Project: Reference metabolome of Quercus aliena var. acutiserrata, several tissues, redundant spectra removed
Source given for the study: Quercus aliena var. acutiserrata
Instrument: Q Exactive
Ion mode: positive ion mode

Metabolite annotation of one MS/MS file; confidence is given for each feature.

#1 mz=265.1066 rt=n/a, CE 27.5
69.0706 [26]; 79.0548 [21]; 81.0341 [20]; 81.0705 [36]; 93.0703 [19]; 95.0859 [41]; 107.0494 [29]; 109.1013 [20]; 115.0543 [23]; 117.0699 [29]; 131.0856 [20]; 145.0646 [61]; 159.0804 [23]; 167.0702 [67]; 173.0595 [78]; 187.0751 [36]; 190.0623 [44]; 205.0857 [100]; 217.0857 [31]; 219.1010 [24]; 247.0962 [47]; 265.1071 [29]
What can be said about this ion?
The ion is best explained as C14H17O5+.
Peak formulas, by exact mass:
69.0706: C5H9+
79.0548: C6H7+
81.0341: C5H5O+
81.0705: C6H9+
93.0703: C7H9+
95.0859: C7H11+
107.0494: C7H7O+
109.1013: C8H13+
115.0543: C9H7+
117.0699: C9H9+
131.0856: C10H11+
145.0646: C10H9O+
159.0804: C11H11O+
167.0702: C9H11O3+
173.0595: C11H9O2+
187.0751: C12H11O2+
190.0623: C11H10O3+•
205.0857: C12H13O3+
217.0857: C13H13O3+
219.1010: C13H15O3+
247.0962: C14H15O4+
265.1071: C14H17O5+ (precursor)

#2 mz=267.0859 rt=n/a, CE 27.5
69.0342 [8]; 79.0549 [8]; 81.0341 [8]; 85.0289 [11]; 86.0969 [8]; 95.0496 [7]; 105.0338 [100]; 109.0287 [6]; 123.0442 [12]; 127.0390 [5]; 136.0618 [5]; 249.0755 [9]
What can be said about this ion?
Composition C13H15O6+; not identified further. Class: Benzene and substituted derivatives. (p = 1.00).
Peak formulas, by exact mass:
69.0342: C4H5O+
79.0549: C6H7+
81.0341: C5H5O+
85.0289: C4H5O2+
95.0496: C6H7O+
105.0338: C7H5O+
109.0287: C6H5O2+
123.0442: C7H7O2+
127.0390: C6H7O3+
249.0755: C13H13O5+
Possible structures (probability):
vacciniin, O=C(OCC1OC(O)C(O)C(O)C1O)c1ccccc1 as [M+H-H2O]+, p=0.42
O=C(OC1C(CO)OC(O)C(O)C1O)c1ccccc1 as [M+H-H2O]+, p=0.04
O=C(OC1C(O)C2COC(O2)C1O)c1ccccc1 as [M+H]+, p=0.03
O=C(OC1C2OCC(O2)C(O)C1O)c1ccccc1 as [M+H]+, p=0.03
O=C(OC1C2COC(O2)C(O)C1O)c1ccccc1 as [M+H]+, p=0.03
none of these, p=0.45

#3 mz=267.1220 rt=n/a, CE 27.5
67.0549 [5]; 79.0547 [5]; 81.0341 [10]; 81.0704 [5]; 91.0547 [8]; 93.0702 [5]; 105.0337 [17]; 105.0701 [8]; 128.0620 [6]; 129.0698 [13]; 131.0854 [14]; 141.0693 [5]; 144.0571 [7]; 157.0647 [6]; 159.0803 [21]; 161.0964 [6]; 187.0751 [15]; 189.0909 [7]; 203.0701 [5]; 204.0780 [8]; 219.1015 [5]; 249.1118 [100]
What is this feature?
Likely formula C14H18O5 ([M+H]+, ion C14H19O5+). (p = 0.90).
Peak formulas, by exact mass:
67.0549: C5H7+
79.0547: C6H7+
81.0341: C5H5O+
81.0704: C6H9+
91.0547: C7H7+
93.0702: C7H9+
105.0337: C7H5O+
105.0701: C8H9+
129.0698: C10H9+
131.0854: C10H11+
141.0693: C11H9+
157.0647: C11H9O+
159.0803: C11H11O+
161.0964: C11H13O+
187.0751: C12H11O2+
189.0909: C12H13O2+
203.0701: C12H11O3+
219.1015: C13H15O3+
249.1118: C14H17O4+

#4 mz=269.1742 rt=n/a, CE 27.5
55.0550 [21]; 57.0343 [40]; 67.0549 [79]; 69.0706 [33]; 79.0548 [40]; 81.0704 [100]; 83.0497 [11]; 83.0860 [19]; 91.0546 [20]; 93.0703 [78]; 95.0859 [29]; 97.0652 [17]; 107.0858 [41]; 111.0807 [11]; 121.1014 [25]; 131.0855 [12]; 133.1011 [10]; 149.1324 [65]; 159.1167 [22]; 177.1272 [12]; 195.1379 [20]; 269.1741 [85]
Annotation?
Composition C15H25O4+; not identified further. (p = 1.00).
Peak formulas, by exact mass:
55.0550: C4H7+
57.0343: C3H5O+
67.0549: C5H7+
69.0706: C5H9+
79.0548: C6H7+
81.0704: C6H9+
83.0497: C5H7O+
83.0860: C6H11+
91.0546: C7H7+
93.0703: C7H9+
95.0859: C7H11+
97.0652: C6H9O+
107.0858: C8H11+
111.0807: C7H11O+
121.1014: C9H13+
131.0855: C10H11+
133.1011: C10H13+
149.1324: C11H17+
159.1167: C12H15+
177.1272: C12H17O+
195.1379: C12H19O2+
269.1741: C15H25O4+ (precursor)

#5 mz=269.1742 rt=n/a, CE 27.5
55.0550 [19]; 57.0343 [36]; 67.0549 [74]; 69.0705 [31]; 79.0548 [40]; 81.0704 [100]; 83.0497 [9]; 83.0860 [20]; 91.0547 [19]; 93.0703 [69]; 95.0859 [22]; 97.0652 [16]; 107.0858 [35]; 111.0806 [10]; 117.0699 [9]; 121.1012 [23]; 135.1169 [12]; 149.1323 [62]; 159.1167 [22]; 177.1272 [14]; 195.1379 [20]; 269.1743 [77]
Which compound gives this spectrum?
Composition C15H25O4+; not identified further. (p = 1.00).
Peak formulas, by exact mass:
55.0550: C4H7+
57.0343: C3H5O+
67.0549: C5H7+
69.0705: C5H9+
79.0548: C6H7+
81.0704: C6H9+
83.0497: C5H7O+
83.0860: C6H11+
91.0547: C7H7+
93.0703: C7H9+
95.0859: C7H11+
97.0652: C6H9O+
107.0858: C8H11+
111.0806: C7H11O+
117.0699: C9H9+
121.1012: C9H13+
135.1169: C10H15+
149.1323: C11H17+
159.1167: C12H15+
177.1272: C12H17O+
195.1379: C12H19O2+
269.1743: C15H25O4+ (precursor)

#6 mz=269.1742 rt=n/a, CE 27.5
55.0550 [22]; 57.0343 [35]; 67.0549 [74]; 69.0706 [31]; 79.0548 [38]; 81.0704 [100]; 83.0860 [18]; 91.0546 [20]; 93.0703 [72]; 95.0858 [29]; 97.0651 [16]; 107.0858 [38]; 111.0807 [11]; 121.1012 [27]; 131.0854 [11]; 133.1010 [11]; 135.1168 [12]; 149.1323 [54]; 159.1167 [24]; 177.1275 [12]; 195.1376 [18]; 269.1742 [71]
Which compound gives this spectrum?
Composition C15H25O4+; not identified further. (p = 1.00).
Peak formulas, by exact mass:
55.0550: C4H7+
57.0343: C3H5O+
67.0549: C5H7+
69.0706: C5H9+
79.0548: C6H7+
81.0704: C6H9+
83.0860: C6H11+
91.0546: C7H7+
93.0703: C7H9+
95.0858: C7H11+
97.0651: C6H9O+
107.0858: C8H11+
111.0807: C7H11O+
121.1012: C9H13+
131.0854: C10H11+
133.1010: C10H13+
135.1168: C10H15+
149.1323: C11H17+
159.1167: C12H15+
177.1275: C12H17O+
195.1376: C12H19O2+
269.1742: C15H25O4+ (precursor)

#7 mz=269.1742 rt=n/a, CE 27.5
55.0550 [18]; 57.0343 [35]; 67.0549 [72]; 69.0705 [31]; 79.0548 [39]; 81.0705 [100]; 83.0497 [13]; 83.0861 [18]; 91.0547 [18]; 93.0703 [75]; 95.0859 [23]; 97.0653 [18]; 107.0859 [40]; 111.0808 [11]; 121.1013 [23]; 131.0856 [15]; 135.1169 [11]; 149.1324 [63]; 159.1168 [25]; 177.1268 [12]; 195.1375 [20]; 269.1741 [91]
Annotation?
Composition C15H25O4+; not identified further. (p = 1.00).
Peak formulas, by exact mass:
55.0550: C4H7+
57.0343: C3H5O+
67.0549: C5H7+
69.0705: C5H9+
79.0548: C6H7+
81.0705: C6H9+
83.0497: C5H7O+
83.0861: C6H11+
91.0547: C7H7+
93.0703: C7H9+
95.0859: C7H11+
97.0653: C6H9O+
107.0859: C8H11+
111.0808: C7H11O+
121.1013: C9H13+
131.0856: C10H11+
135.1169: C10H15+
149.1324: C11H17+
159.1168: C12H15+
177.1268: C12H17O+
195.1375: C12H19O2+
269.1741: C15H25O4+ (precursor)

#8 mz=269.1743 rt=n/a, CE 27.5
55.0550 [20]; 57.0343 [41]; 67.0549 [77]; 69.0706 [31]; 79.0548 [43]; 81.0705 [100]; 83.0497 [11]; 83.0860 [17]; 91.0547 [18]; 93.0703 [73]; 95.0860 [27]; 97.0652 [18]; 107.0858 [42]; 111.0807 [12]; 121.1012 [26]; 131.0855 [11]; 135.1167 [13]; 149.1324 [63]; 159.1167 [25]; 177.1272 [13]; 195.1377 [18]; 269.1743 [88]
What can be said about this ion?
Composition C15H25O4+; not identified further. (p = 1.00).
Peak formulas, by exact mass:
55.0550: C4H7+
57.0343: C3H5O+
67.0549: C5H7+
69.0706: C5H9+
79.0548: C6H7+
81.0705: C6H9+
83.0497: C5H7O+
83.0860: C6H11+
91.0547: C7H7+
93.0703: C7H9+
95.0860: C7H11+
97.0652: C6H9O+
107.0858: C8H11+
111.0807: C7H11O+
121.1012: C9H13+
131.0855: C10H11+
135.1167: C10H15+
149.1324: C11H17+
159.1167: C12H15+
177.1272: C12H17O+
195.1377: C12H19O2+
269.1743: C15H25O4+ (precursor)

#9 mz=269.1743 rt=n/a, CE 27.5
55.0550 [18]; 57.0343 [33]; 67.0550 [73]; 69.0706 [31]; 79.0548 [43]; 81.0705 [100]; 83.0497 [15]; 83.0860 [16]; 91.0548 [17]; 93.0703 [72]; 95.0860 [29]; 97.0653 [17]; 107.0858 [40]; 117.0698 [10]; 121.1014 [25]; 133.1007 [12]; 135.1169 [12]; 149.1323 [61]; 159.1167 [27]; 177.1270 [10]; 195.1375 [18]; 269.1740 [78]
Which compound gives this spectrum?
Composition C15H25O4+; not identified further. (p = 1.00).
Peak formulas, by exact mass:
55.0550: C4H7+
57.0343: C3H5O+
67.0550: C5H7+
69.0706: C5H9+
79.0548: C6H7+
81.0705: C6H9+
83.0497: C5H7O+
83.0860: C6H11+
91.0548: C7H7+
93.0703: C7H9+
95.0860: C7H11+
97.0653: C6H9O+
107.0858: C8H11+
117.0698: C9H9+
121.1014: C9H13+
133.1007: C10H13+
135.1169: C10H15+
149.1323: C11H17+
159.1167: C12H15+
177.1270: C12H17O+
195.1375: C12H19O2+
269.1740: C15H25O4+ (precursor)

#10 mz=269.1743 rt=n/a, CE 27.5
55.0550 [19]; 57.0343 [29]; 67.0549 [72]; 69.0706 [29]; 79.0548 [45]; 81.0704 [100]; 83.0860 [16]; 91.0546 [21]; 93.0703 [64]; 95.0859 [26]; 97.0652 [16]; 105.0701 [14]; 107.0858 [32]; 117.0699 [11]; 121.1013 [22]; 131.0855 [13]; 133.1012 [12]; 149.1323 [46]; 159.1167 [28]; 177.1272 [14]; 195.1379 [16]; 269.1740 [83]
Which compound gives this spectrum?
Composition C15H25O4+; not identified further. (p = 1.00).
Peak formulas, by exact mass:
55.0550: C4H7+
57.0343: C3H5O+
67.0549: C5H7+
69.0706: C5H9+
79.0548: C6H7+
81.0704: C6H9+
83.0860: C6H11+
91.0546: C7H7+
93.0703: C7H9+
95.0859: C7H11+
97.0652: C6H9O+
105.0701: C8H9+
107.0858: C8H11+
117.0699: C9H9+
121.1013: C9H13+
131.0855: C10H11+
133.1012: C10H13+
149.1323: C11H17+
159.1167: C12H15+
177.1272: C12H17O+
195.1379: C12H19O2+
269.1740: C15H25O4+ (precursor)

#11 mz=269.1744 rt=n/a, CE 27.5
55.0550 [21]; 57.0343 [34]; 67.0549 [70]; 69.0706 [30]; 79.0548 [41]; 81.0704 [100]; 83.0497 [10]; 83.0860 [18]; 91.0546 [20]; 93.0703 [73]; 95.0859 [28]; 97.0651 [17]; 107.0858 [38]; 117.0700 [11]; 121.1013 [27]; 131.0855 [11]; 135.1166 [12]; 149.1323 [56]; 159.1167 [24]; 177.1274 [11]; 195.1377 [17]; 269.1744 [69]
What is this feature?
Composition C15H25O4+; not identified further. (p = 1.00).
Peak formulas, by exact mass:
55.0550: C4H7+
57.0343: C3H5O+
67.0549: C5H7+
69.0706: C5H9+
79.0548: C6H7+
81.0704: C6H9+
83.0497: C5H7O+
83.0860: C6H11+
91.0546: C7H7+
93.0703: C7H9+
95.0859: C7H11+
97.0651: C6H9O+
107.0858: C8H11+
117.0700: C9H9+
121.1013: C9H13+
131.0855: C10H11+
135.1166: C10H15+
149.1323: C11H17+
159.1167: C12H15+
177.1274: C12H17O+
195.1377: C12H19O2+
269.1744: C15H25O4+ (precursor)

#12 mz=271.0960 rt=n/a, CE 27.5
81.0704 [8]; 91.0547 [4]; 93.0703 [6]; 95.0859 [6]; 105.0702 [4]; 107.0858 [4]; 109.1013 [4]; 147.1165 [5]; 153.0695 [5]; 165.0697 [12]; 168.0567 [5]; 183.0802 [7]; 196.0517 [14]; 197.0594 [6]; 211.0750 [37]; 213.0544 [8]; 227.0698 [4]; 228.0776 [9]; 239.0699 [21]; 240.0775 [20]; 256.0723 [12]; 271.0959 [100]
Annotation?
Composition C16H15O4+; not identified further. (p = 1.00).
Peak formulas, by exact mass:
81.0704: C6H9+
91.0547: C7H7+
93.0703: C7H9+
105.0702: C8H9+
107.0858: C8H11+
153.0695: C12H9+
165.0697: C13H9+
168.0567: C12H8O+•
183.0802: C13H11O+
196.0517: C13H8O2+•
197.0594: C13H9O2+
211.0750: C14H11O2+
213.0544: C13H9O3+
227.0698: C14H11O3+
228.0776: C14H12O3+•
239.0699: C15H11O3+
240.0775: C15H12O3+•
271.0959: C16H15O4+ (precursor)

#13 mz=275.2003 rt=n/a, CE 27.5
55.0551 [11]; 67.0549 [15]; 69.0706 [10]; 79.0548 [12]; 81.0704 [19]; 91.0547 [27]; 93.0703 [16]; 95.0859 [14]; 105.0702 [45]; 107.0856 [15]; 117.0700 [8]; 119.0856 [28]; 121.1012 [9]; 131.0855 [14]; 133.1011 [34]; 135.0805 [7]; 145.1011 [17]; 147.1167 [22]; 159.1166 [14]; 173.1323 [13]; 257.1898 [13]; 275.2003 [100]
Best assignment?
Composition C18H27O2+; not identified further. Class: Fatty Acyls. (p = 1.00).
Peak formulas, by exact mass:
55.0551: C4H7+
67.0549: C5H7+
69.0706: C5H9+
79.0548: C6H7+
81.0704: C6H9+
91.0547: C7H7+
93.0703: C7H9+
95.0859: C7H11+
105.0702: C8H9+
107.0856: C8H11+
117.0700: C9H9+
119.0856: C9H11+
121.1012: C9H13+
131.0855: C10H11+
133.1011: C10H13+
135.0805: C9H11O+
145.1011: C11H13+
147.1167: C11H15+
159.1166: C12H15+
173.1323: C13H17+
257.1898: C18H25O+
275.2003: C18H27O2+ (precursor)

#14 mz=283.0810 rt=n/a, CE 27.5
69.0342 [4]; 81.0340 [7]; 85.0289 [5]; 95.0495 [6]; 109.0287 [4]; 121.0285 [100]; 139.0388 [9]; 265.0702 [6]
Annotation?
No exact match. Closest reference: Glucopyranose, 1-O-[(2E)-3-(2-hydroxyphenyl)-1-oxo-2-propen-1-yl]-, O=C(C=Cc1ccccc1O)OC1OC(CO)C(O)C(O)C1O ([M+H-H2O]+ 309.0969), shifted by -26.0157 (-C2H2). Ion formula C13H15O7+. The link is tentative.
Peak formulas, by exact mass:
69.0342: C4H5O+
81.0340: C5H5O+
85.0289: C4H5O2+
109.0287: C6H5O2+
121.0285: C7H5O2+
139.0388: C7H7O3+
265.0702: C13H13O6+

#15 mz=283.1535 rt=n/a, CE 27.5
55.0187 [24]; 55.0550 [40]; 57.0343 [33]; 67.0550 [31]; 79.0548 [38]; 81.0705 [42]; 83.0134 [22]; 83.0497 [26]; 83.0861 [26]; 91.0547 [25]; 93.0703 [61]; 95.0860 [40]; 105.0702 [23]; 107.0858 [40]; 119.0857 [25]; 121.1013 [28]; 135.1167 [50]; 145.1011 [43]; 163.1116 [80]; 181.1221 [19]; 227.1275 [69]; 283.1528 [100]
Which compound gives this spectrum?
Likely formula C15H22O5 ([M+H]+, ion C15H23O5+). (p = 0.81).
Peak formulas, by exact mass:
55.0187: C3H3O+
55.0550: C4H7+
57.0343: C3H5O+
67.0550: C5H7+
79.0548: C6H7+
81.0705: C6H9+
83.0134: C4H3O2+
83.0497: C5H7O+
83.0861: C6H11+
91.0547: C7H7+
93.0703: C7H9+
95.0860: C7H11+
105.0702: C8H9+
107.0858: C8H11+
119.0857: C9H11+
121.1013: C9H13+
135.1167: C10H15+
145.1011: C11H13+
163.1116: C11H15O+
181.1221: C11H17O2+
227.1275: C12H19O4+
283.1528: C15H23O5+ (precursor)

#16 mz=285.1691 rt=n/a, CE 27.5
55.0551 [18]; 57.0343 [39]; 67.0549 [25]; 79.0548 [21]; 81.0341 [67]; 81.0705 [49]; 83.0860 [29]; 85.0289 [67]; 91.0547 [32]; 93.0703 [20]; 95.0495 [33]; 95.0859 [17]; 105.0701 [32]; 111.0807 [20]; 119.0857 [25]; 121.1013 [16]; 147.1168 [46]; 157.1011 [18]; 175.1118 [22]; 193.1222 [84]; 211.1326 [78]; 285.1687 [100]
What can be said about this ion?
Likely formula C15H24O5 ([M+H]+, ion C15H25O5+). Class: Fatty Acyls. (p = 0.73).
Peak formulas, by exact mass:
55.0551: C4H7+
57.0343: C3H5O+
67.0549: C5H7+
79.0548: C6H7+
81.0341: C5H5O+
81.0705: C6H9+
83.0860: C6H11+
85.0289: C4H5O2+
91.0547: C7H7+
93.0703: C7H9+
95.0495: C6H7O+
95.0859: C7H11+
105.0701: C8H9+
111.0807: C7H11O+
119.0857: C9H11+
121.1013: C9H13+
147.1168: C11H15+
157.1011: C12H13+
175.1118: C12H15O+
193.1222: C12H17O2+
211.1326: C12H19O3+
285.1687: C15H25O5+ (precursor)
Possible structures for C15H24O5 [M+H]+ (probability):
O=C(CCCCCCCc1ccco1)OCC(O)CO (in silico), p=0.11
CCC=CCC1C(=O)CCC1CC(=O)OCC(O)CO, p=0.10
none of these, p=0.79

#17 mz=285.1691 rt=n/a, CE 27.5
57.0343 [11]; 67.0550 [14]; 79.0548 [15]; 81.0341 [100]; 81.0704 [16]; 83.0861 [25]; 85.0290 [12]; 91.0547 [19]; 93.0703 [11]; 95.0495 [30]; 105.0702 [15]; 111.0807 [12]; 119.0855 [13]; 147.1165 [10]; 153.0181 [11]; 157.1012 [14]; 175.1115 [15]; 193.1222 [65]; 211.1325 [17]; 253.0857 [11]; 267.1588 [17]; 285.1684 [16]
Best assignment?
Likely formula C15H24O5 ([M+H]+, ion C15H25O5+). Class: Fatty Acyls. (p = 0.72).
Peak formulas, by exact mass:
57.0343: C3H5O+
67.0550: C5H7+
79.0548: C6H7+
81.0341: C5H5O+
81.0704: C6H9+
83.0861: C6H11+
85.0290: C4H5O2+
91.0547: C7H7+
93.0703: C7H9+
95.0495: C6H7O+
105.0702: C8H9+
111.0807: C7H11O+
119.0855: C9H11+
147.1165: C11H15+
153.0181: C7H5O4+
157.1012: C12H13+
175.1115: C12H15O+
193.1222: C12H17O2+
211.1325: C12H19O3+
267.1588: C15H23O4+
285.1684: C15H25O5+ (precursor)
Possible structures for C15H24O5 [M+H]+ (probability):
O=C(CCCCCCCc1ccco1)OCC(O)CO (in silico), p=0.11
CCC=CCC1C(=O)CCC1CC(=O)OCC(O)CO, p=0.10
none of these, p=0.79

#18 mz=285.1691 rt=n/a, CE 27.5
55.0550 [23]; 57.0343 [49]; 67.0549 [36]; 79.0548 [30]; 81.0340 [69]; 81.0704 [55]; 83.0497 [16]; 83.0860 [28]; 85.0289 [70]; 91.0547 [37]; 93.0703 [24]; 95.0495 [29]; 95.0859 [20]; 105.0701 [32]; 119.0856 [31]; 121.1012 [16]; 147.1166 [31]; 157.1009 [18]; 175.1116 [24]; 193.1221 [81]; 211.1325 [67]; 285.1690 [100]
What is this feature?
Likely formula C15H24O5 ([M+H]+, ion C15H25O5+). Class: Fatty Acyls. (p = 0.73).
Peak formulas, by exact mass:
55.0550: C4H7+
57.0343: C3H5O+
67.0549: C5H7+
79.0548: C6H7+
81.0340: C5H5O+
81.0704: C6H9+
83.0497: C5H7O+
83.0860: C6H11+
85.0289: C4H5O2+
91.0547: C7H7+
93.0703: C7H9+
95.0495: C6H7O+
95.0859: C7H11+
105.0701: C8H9+
119.0856: C9H11+
121.1012: C9H13+
147.1166: C11H15+
157.1009: C12H13+
175.1116: C12H15O+
193.1221: C12H17O2+
211.1325: C12H19O3+
285.1690: C15H25O5+ (precursor)
Possible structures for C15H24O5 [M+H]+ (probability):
O=C(CCCCCCCc1ccco1)OCC(O)CO (in silico), p=0.11
CCC=CCC1C(=O)CCC1CC(=O)OCC(O)CO, p=0.10
none of these, p=0.79

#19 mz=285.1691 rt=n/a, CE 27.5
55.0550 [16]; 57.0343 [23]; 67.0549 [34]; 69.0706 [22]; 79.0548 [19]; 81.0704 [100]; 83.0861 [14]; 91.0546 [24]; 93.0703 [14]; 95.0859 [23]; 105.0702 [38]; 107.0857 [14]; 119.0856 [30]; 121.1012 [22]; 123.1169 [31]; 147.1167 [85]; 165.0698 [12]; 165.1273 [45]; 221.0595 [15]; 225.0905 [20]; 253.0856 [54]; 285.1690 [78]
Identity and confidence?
Composition C15H25O5+; not identified further. (p = 0.99).
Peak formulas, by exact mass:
55.0550: C4H7+
57.0343: C3H5O+
67.0549: C5H7+
69.0706: C5H9+
79.0548: C6H7+
81.0704: C6H9+
83.0861: C6H11+
91.0546: C7H7+
93.0703: C7H9+
95.0859: C7H11+
105.0702: C8H9+
107.0857: C8H11+
119.0856: C9H11+
121.1012: C9H13+
123.1169: C9H15+
147.1167: C11H15+
165.1273: C11H17O+
285.1690: C15H25O5+ (precursor)

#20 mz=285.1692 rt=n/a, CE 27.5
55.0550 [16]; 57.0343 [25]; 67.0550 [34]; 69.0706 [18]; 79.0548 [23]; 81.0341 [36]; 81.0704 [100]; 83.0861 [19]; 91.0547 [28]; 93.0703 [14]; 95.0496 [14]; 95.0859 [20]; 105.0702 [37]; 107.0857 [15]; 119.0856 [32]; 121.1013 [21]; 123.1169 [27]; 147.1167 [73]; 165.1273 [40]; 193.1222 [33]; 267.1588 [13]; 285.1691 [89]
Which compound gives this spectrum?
Composition C15H25O5+; not identified further. (p = 0.99).
Peak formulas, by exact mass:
55.0550: C4H7+
57.0343: C3H5O+
67.0550: C5H7+
69.0706: C5H9+
79.0548: C6H7+
81.0341: C5H5O+
81.0704: C6H9+
83.0861: C6H11+
91.0547: C7H7+
93.0703: C7H9+
95.0496: C6H7O+
95.0859: C7H11+
105.0702: C8H9+
107.0857: C8H11+
119.0856: C9H11+
121.1013: C9H13+
123.1169: C9H15+
147.1167: C11H15+
165.1273: C11H17O+
193.1222: C12H17O2+
267.1588: C15H23O4+
285.1691: C15H25O5+ (precursor)

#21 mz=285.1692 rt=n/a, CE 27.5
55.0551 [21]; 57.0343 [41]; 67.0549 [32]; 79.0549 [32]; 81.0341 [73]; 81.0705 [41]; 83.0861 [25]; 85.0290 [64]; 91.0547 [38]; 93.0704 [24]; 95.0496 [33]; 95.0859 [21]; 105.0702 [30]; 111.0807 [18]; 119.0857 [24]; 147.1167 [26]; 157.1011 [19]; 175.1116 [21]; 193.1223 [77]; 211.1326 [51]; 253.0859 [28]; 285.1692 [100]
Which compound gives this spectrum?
Likely formula C15H24O5 ([M+H]+, ion C15H25O5+). Class: Fatty Acyls. (p = 0.73).
Peak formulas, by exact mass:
55.0551: C4H7+
57.0343: C3H5O+
67.0549: C5H7+
79.0549: C6H7+
81.0341: C5H5O+
81.0705: C6H9+
83.0861: C6H11+
85.0290: C4H5O2+
91.0547: C7H7+
93.0704: C7H9+
95.0496: C6H7O+
95.0859: C7H11+
105.0702: C8H9+
111.0807: C7H11O+
119.0857: C9H11+
147.1167: C11H15+
157.1011: C12H13+
175.1116: C12H15O+
193.1223: C12H17O2+
211.1326: C12H19O3+
285.1692: C15H25O5+ (precursor)
Possible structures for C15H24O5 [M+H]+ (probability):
O=C(CCCCCCCc1ccco1)OCC(O)CO (in silico), p=0.11
CCC=CCC1C(=O)CCC1CC(=O)OCC(O)CO, p=0.10
none of these, p=0.79

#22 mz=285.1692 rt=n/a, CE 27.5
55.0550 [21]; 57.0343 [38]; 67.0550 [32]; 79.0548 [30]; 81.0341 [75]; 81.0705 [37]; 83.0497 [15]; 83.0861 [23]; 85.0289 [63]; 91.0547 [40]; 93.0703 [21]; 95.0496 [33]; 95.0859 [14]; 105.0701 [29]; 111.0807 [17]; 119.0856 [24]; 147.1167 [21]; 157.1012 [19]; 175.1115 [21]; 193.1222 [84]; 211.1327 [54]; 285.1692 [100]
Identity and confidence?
Likely formula C15H24O5 ([M+H]+, ion C15H25O5+). Class: Fatty Acyls. (p = 0.73).
Peak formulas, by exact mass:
55.0550: C4H7+
57.0343: C3H5O+
67.0550: C5H7+
79.0548: C6H7+
81.0341: C5H5O+
81.0705: C6H9+
83.0497: C5H7O+
83.0861: C6H11+
85.0289: C4H5O2+
91.0547: C7H7+
93.0703: C7H9+
95.0496: C6H7O+
95.0859: C7H11+
105.0701: C8H9+
111.0807: C7H11O+
119.0856: C9H11+
147.1167: C11H15+
157.1012: C12H13+
175.1115: C12H15O+
193.1222: C12H17O2+
211.1327: C12H19O3+
285.1692: C15H25O5+ (precursor)
Possible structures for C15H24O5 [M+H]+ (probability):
O=C(CCCCCCCc1ccco1)OCC(O)CO (in silico), p=0.11
CCC=CCC1C(=O)CCC1CC(=O)OCC(O)CO, p=0.10
none of these, p=0.79

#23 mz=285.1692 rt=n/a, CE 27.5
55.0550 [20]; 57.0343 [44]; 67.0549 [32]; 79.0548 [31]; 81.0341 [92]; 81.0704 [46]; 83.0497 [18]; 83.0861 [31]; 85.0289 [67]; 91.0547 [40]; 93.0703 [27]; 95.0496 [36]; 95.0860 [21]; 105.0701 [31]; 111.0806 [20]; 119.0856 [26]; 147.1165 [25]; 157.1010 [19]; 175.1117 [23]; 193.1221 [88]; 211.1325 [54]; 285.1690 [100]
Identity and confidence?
Likely formula C15H24O5 ([M+H]+, ion C15H25O5+). Class: Fatty Acyls. (p = 0.73).
Peak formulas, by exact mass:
55.0550: C4H7+
57.0343: C3H5O+
67.0549: C5H7+
79.0548: C6H7+
81.0341: C5H5O+
81.0704: C6H9+
83.0497: C5H7O+
83.0861: C6H11+
85.0289: C4H5O2+
91.0547: C7H7+
93.0703: C7H9+
95.0496: C6H7O+
95.0860: C7H11+
105.0701: C8H9+
111.0806: C7H11O+
119.0856: C9H11+
147.1165: C11H15+
157.1010: C12H13+
175.1117: C12H15O+
193.1221: C12H17O2+
211.1325: C12H19O3+
285.1690: C15H25O5+ (precursor)
Possible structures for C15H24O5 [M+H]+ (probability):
O=C(CCCCCCCc1ccco1)OCC(O)CO (in silico), p=0.11
CCC=CCC1C(=O)CCC1CC(=O)OCC(O)CO, p=0.10
none of these, p=0.79

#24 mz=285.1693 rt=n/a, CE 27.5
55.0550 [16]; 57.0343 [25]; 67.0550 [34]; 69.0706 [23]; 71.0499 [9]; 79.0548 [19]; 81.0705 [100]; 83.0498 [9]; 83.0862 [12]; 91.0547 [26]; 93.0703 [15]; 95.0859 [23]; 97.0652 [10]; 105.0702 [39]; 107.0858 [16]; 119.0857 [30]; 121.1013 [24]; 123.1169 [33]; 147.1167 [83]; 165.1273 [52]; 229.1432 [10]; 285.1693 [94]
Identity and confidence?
Composition C15H25O5+; not identified further. (p = 0.99).
Peak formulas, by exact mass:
55.0550: C4H7+
57.0343: C3H5O+
67.0550: C5H7+
69.0706: C5H9+
71.0499: C4H7O+
79.0548: C6H7+
81.0705: C6H9+
83.0498: C5H7O+
83.0862: C6H11+
91.0547: C7H7+
93.0703: C7H9+
95.0859: C7H11+
97.0652: C6H9O+
105.0702: C8H9+
107.0858: C8H11+
119.0857: C9H11+
121.1013: C9H13+
123.1169: C9H15+
147.1167: C11H15+
165.1273: C11H17O+
229.1432: C12H21O4+
285.1693: C15H25O5+ (precursor)

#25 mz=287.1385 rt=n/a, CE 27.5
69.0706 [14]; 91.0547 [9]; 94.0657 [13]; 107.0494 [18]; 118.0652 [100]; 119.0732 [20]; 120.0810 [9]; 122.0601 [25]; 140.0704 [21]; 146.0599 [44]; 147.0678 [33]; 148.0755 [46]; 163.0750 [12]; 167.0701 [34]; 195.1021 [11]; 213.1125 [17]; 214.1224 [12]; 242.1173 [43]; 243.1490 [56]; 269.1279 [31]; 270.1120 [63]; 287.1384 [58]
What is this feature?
Composition C16H19N2O3+; not identified further. (p = 0.99).
Peak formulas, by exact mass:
69.0706: C5H9+
91.0547: C7H7+
94.0657: C6H8N+
107.0494: C7H7O+
118.0652: C8H8N+
119.0732: C8H9N+•
120.0810: C8H10N+
122.0601: C7H8NO+
140.0704: C7H10NO2+
146.0599: C9H8NO+
147.0678: C9H9NO+•
148.0755: C9H10NO+
163.0750: C10H11O2+
167.0701: C9H11O3+
195.1021: C11H15O3+
214.1224: C14H16NO+
242.1173: C15H16NO2+
243.1490: C15H19N2O+
269.1279: C16H17N2O2+
270.1120: C16H16NO3+
287.1384: C16H19N2O3+ (precursor)
